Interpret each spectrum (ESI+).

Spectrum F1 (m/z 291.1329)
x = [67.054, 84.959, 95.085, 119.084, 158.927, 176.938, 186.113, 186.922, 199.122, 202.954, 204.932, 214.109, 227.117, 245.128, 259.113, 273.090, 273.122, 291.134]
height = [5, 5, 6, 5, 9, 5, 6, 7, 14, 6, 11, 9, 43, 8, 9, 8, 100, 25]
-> Ion C15H19N2O4+, likely [M+H]+ of C15H18N2O4; structure open. tR 7.1 min.
Peak formulas, by exact mass: 67.054 = C5H7+; 95.085 = C7H11+ loss of C8H8N2O4; 119.084 = C9H11+ loss of C6H8N2O4; 199.122 = C13H15N2+ loss of C2H4O4; 227.117 = C14H15N2O+ loss of CH2O2 + H2O; 273.122 = C15H17N2O3+ loss of H2O; 291.134 = precursor

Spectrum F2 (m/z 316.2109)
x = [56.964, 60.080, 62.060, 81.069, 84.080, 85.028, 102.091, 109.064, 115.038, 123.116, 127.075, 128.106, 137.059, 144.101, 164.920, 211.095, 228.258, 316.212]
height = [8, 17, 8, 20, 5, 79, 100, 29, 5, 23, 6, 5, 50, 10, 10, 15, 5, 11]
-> Level 3: CAR 9:1;O | C16H29NO5 | [M+H]+. tR 7.3 min.
Peak formulas, by exact mass: 60.080 = C3H10N+; 62.060 = C2H8NO+; 81.069 = C6H9+; 84.080 = C5H10N+; 85.028 = C4H5O2+; 102.091 = C5H12NO+; 109.064 = C7H9O+; 115.038 = C5H7O3+; 123.116 = C9H15+ loss of C7H15NO5; 127.075 = C7H11O2+ loss of C9H19NO3; 128.106 = C7H14NO+ loss of C9H16O4; 137.059 = C8H9O2+ loss of C8H21NO3; 144.101 = C7H14NO2+ loss of C9H16O3; 316.212 = precursor

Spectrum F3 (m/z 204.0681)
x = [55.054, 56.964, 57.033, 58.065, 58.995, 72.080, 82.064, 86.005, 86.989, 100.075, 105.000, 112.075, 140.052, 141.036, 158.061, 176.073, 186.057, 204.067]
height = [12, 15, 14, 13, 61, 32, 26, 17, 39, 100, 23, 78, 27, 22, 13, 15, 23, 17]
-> The ion is C8H14NO3S+. Likely class: Carboxylic acids and derivatives. tR 7.4 min.
Peak formulas, by exact mass: 55.054 = C4H7+ loss of C4H7NO3S; 57.033 = C3H5O+ loss of C5H9NO2S; 58.065 = C3H8N+ loss of C5H6O3S; 58.995 = C2H3S+ loss of C6H11NO3; 72.080 = C4H10N+ loss of C4H4O3S; 82.064 = C5H8N+ loss of C3H6O3S; 86.005 = C3H4NS+ loss of C5H10O3; 86.989 = C3H3OS+ loss of C5H11NO2; 100.075 = C5H10NO+ loss of C3H4O2S; 105.000 = C3H5O2S+ loss of C5H9NO; 112.075 = C6H10NO+ loss of C2H4O2S; 140.052 = C7H10NS+ loss of CH2O2 + H2O; 141.036 = C7H9OS+ loss of CH5NO2; 176.073 = C7H14NO2S+ loss of CO; 186.057 = C8H12NO2S+ loss of H2O; 204.067 = precursor

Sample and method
Source: Homo sapiens
Acquired on: Orbitrap Fusion Lumos
Sample: extract: cold ethanol protein precipitation; material: plasma (NIST RM 8231 suite); method: C18 HSS T3, positive mode; group: suite 3 material B
Dataset: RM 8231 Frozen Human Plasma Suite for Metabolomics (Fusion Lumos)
